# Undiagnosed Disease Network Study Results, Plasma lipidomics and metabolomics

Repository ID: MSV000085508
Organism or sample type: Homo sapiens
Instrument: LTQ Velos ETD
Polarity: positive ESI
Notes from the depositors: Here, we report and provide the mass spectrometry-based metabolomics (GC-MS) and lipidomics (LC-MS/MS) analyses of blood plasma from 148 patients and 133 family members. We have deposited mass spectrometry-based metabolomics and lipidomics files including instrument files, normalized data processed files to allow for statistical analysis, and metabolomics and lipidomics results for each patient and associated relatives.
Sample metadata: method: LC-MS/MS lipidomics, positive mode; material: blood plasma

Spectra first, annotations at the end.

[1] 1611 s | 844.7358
Abundant [above 50% of base peak] | 547.4714 [C35H63O4+]	549.4865 [C35H65O4+]	573.4863 [C37H65O4+]	599.5027 [C39H67O4+]
Less abundant [15-50%] | 95.0851 [C7H11+]	109.1008 [C8H13+]	121.1010 [C9H13+]	135.1166 [C10H15+]	263.2365 [C18H31O+]	545.4551 [C35H61O4+]	571.4712 [C37H63O4+]
Low abundance [below 15%] | 93.0694 [C7H9+]	97.1007 [C7H13+]	107.0852 [C8H11+]	123.1165 [C9H15+]	133.1010 [C10H13+]	137.1323 [C10H17+]	147.1166 [C11H15+]	149.1323 [C11H17+]	161.1321 [C12H17+]	163.1481 [C12H19+]	211.2053 [C14H27O+]	237.2208 [C16H29O+]	261.2209 [C18H29O+]	265.2519 [C18H33O+]	337.2735 [C21H37O3+]	575.5024 [C37H67O4+]	601.5167 [C39H69O4+]
[2] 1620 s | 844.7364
Abundant [above 50% of base peak] | 549.4868 [C35H65O4+]
Less abundant [15-50%] | 95.0852 [C7H11+]	109.1009 [C8H13+]	121.1010 [C9H13+]	135.1167 [C10H15+]	163.1479 [C12H19+]	311.2575 [C19H35O3+]	313.2734 [C19H37O3+]	545.4556 [C35H61O4+]	547.4719 [C35H63O4+]	571.4716 [C37H63O4+]	573.4868 [C37H65O4+]	575.5024 [C37H67O4+]	599.5032 [C39H67O4+]
Low abundance [below 15%] | 93.0695 [C7H9+]	97.1008 [C7H13+]	107.0853 [C8H11+]	123.1167 [C9H15+]	137.1324 [C10H17+]	149.1324 [C11H17+]	237.2211 [C16H29O+]	243.2106 [C18H27+]	261.2212 [C18H29O+]	265.2523 [C18H33O+]	285.2421 [C17H33O3+]	339.2887 [C21H39O3+]	521.4563 [C33H61O4+]	601.5180 [C39H69O4+]
[3] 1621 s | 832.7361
Abundant [above 50% of base peak] | 535.4710 [C34H63O4+]	561.4869 [C36H65O4+]	573.4866 [C37H65O4+]
Less abundant [15-50%] | 95.0851 [C7H11+]	109.1009 [C8H13+]	533.4553 [C34H61O4+]	547.4719 [C35H63O4+]	587.5023 [C38H67O4+]
Low abundance [below 15%] | 93.0695 [C7H9+]	97.1008 [C7H13+]	107.0852 [C8H11+]	111.1164 [C8H15+]	121.1009 [C9H13+]	123.1166 [C9H15+]	135.1166 [C10H15+]	137.1322 [C10H17+]	149.1324 [C11H17+]	151.1477 [C11H19+]	163.1482 [C12H19+]	219.2104 [C16H27+]	225.2211 [C15H29O+]	237.2210 [C16H29O+]	245.2262 [C18H29+]	263.2364 [C18H31O+]	537.4865 [C34H65O4+]	559.4705 [C36H63O4+]	575.5024 [C37H67O4+]	601.5181 [C39H69O4+]
[4] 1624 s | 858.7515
Abundant [above 50% of base peak] | 561.4870 [C36H65O4+]
Less abundant [15-50%] | 95.0851 [C7H11+]	263.2365 [C18H31O+]	599.5029 [C39H67O4+]
Low abundance [below 15%] | 93.0695 [C7H9+]	97.1007 [C7H13+]	107.0851	109.1009 [C8H13+]	121.1010 [C9H13+]	123.1166 [C9H15+]	133.1010	135.1167 [C10H15+]	137.1324 [C10H17+]	149.1324 [C11H17+]	161.1323 [C12H17+]	163.1480 [C12H19+]	175.1479	225.2212 [C15H29O+]	245.2262 [C18H29+]	299.2577	337.2729 [C21H37O3+]	559.4714 [C36H63O4+]	562.4911	563.5026 [C36H67O4+]	573.4862 [C37H65O4+]	587.5027 [C38H67O4+]	600.5074	601.5178 [C39H69O4+]
[5] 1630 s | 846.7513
Abundant [above 50% of base peak] | 547.4711 [C35H63O4+]	575.5019 [C37H67O4+]
Less abundant [15-50%] | 237.2208 [C16H29O+]
Low abundance [below 15%] | 93.0691	95.0850 [C7H11+]	97.1007 [C7H13+]	107.0852	109.1009 [C8H13+]	111.1164	121.1009 [C9H13+]	123.1165	135.1166 [C10H15+]	137.1324	149.1323 [C11H17+]	163.1475	219.2104 [C16H27+]	247.2423	265.2523 [C18H33O+]	311.2574 [C19H35O3+]	549.4854
[6] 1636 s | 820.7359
Abundant [above 50% of base peak] | 521.4558 [C33H61O4+]	523.4717 [C33H63O4+]	547.4718 [C35H63O4+]	549.4868 [C35H65O4+]	575.5024 [C37H67O4+]
Less abundant [15-50%] | 95.0852 [C7H11+]	109.1009 [C8H13+]
Low abundance [below 15%] | 97.1008 [C7H13+]	107.0852	111.1165 [C8H15+]	121.1010 [C9H13+]	123.1166 [C9H15+]	135.1168 [C10H15+]	137.1322 [C10H17+]	149.1325 [C11H17+]	151.1479	165.1639	211.2054 [C14H27O+]	219.2106	237.2211 [C16H29O+]	239.2367 [C16H31O+]	245.2256	263.2367 [C18H31O+]	265.2525 [C18H33O+]	285.2416 [C17H33O3+]	313.2721	577.5181 [C37H69O4+]	603.5339 [C39H71O4+]
[7] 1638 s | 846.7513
Abundant [above 50% of base peak] | 549.4866 [C35H65O4+]	573.4865 [C37H65O4+]	575.5022 [C37H67O4+]
Less abundant [15-50%] | 95.0851 [C7H11+]	109.1009 [C8H13+]	547.4717 [C35H63O4+]	601.5180 [C39H69O4+]
Low abundance [below 15%] | 93.0695 [C7H9+]	97.1007 [C7H13+]	107.0851 [C8H11+]	111.1166 [C8H15+]	121.1010 [C9H13+]	123.1165 [C9H15+]	135.1166 [C10H15+]	137.1323 [C10H17+]	149.1324 [C11H17+]	151.1481	161.1324	163.1479	211.2051 [C14H27O+]	219.2104 [C16H27+]	237.2211 [C16H29O+]	239.2367 [C16H31O+]	245.2262	263.2364 [C18H31O+]	265.2528 [C18H33O+]	313.2739	337.2731
[8] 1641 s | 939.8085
Abundant [above 50% of base peak] | 291.2312 [C19H31O2+]
Low abundance [below 15%] | 97.9962	107.0933	180.2101	347.2591	471.6793	521.6745	616.9075	619.4933 [C38H67O6+]	631.5291 [C40H71O5+]	657.0752	706.9835	740.7109 [C46H94NO5+ loss of C13H13NO]	758.3807
[9] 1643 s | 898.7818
Abundant [above 50% of base peak] | 599.5028 [C39H67O4+]	601.5176 [C39H69O4+]
Less abundant [15-50%] | 95.0850 [C7H11+]	121.1010 [C9H13+]	265.2515 [C18H33O+]	603.5332 [C39H71O4+]
Low abundance [below 15%] | 93.0694 [C7H9+]	97.1009 [C7H13+]	107.0854 [C8H11+]	109.1010 [C8H13+]	111.1165 [C8H15+]	123.1166 [C9H15+]	135.1167 [C10H15+]	137.1323 [C10H17+]	147.1164 [C11H15+]	149.1323 [C11H17+]	161.1331 [C12H17+]	163.1490	175.1455	177.1645	245.2251	247.2414 [C18H31+]	261.2208 [C18H29O+]	263.2362 [C18H31O+]	339.2915	438.6909	543.3547	575.4863
[10] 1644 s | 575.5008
Abundant [above 50% of base peak] | 95.0851 [C7H11+]	575.5021 [C37H67O4+ precursor]
Less abundant [15-50%] | 97.1008 [C7H13+]	109.1009 [C8H13+]	121.1009 [C9H13+]	123.1166 [C9H15+]	135.1166 [C10H15+]	137.1323 [C10H17+]	263.2366 [C18H31O+]
Low abundance [below 15%] | 91.0538 [C7H7+]	93.0694 [C7H9+]	105.0695 [C8H9+]	107.0852 [C8H11+]	111.1165 [C8H15+]	119.0852 [C9H11+]	133.1010 [C10H13+]	147.1167 [C11H15+]	149.1323 [C11H17+]	151.1480 [C11H19+]	153.1270 [C10H17O+]	161.1322 [C12H17+]	163.1479 [C12H19+]	165.1635 [C12H21+]	175.1479 [C13H19+]	237.2206 [C16H29O+]	239.2366 [C16H31O+]	245.2262 [C18H29+]	313.2732 [C19H37O3+]
[11] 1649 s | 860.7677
Abundant [above 50% of base peak] | 561.4868 [C36H65O4+]	563.5023 [C36H67O4+]	601.5179 [C39H69O4+]
Less abundant [15-50%] | 95.0852 [C7H11+]	109.1008 [C8H13+]	123.1164 [C9H15+]	265.2522 [C18H33O+]	575.5025 [C37H67O4+]	587.5008 [C38H67O4+]	589.5173 [C38H69O4+]
Low abundance [below 15%] | 93.0690 [C7H9+]	97.1006 [C7H13+]	111.1166 [C8H15+]	121.1009 [C9H13+]	135.1167 [C10H15+]	137.1325 [C10H17+]	149.1314	225.2209 [C15H29O+]	237.2222	245.2258 [C18H29+]	247.2402	251.2372 [C17H31O+]	263.2363 [C18H31O+]	299.2583	375.0910	422.2705	484.4919	573.4898
[12] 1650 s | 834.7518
Abundant [above 50% of base peak] | 535.4712 [C34H63O4+]	537.4873 [C34H65O4+]	561.4871 [C36H65O4+]	563.5027 [C36H67O4+]	575.5023 [C37H67O4+]
Less abundant [15-50%] | 95.0851 [C7H11+]	109.1009 [C8H13+]	121.1009 [C9H13+]	123.1165 [C9H15+]	135.1166 [C10H15+]	549.4868 [C35H65O4+]	589.5178 [C38H69O4+]
Low abundance [below 15%] | 97.1008 [C7H13+]	107.0851 [C8H11+]	111.1165 [C8H15+]	137.1324 [C10H17+]	149.1323 [C11H17+]	151.1479 [C11H19+]	219.2104 [C16H27+]	225.2211 [C15H29O+]	237.2208 [C16H29O+]	239.2370 [C16H31O+]	251.2364 [C17H31O+]	263.2367 [C18H31O+]	265.2520 [C18H33O+]	547.4725 [C35H63O4+]	577.5176 [C37H69O4+]	603.5341 [C39H71O4+]

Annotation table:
1 (844.7358): Lipid: TG 50:4 (C53H94O6, [M+NH4]+).
2 (844.7364): Level 3: TG 50:4 | C53H94O6 | [M+NH4]+. Sum composition; the individual chains are not resolved.
3 (832.7361): [M+NH4]+ of TG 49:3, C52H94O6 (rule-based lipid annotation).
4 (858.7515): [M+NH4]+ of TG 51:4, C54H96O6 (rule-based lipid annotation).
5 (846.7513): triacylglycerol; TG 50:3; C53H96O6; [M+NH4]+.
6 (820.7359): Level 3: TG 48:2 | C51H94O6 | [M+NH4]+.
7 (846.7513): Lipid: TG 50:3 (C53H96O6, [M+NH4]+).
8 (939.8085): Ion formula C59H107N2O6+; adduct and structure open. This ion alone may not settle the call.
9 (898.7818): Level 3: TG 54:5 | C57H100O6 | [M+NH4]+.
10 (575.5008): Ion formula C37H67O4+; adduct and structure open.
11 (860.7677): triacylglycerol; TG 51:3; C54H98O6; [M+NH4]+.
12 (834.7518): Lipid: TG 49:2 (C52H96O6, [M+NH4]+).
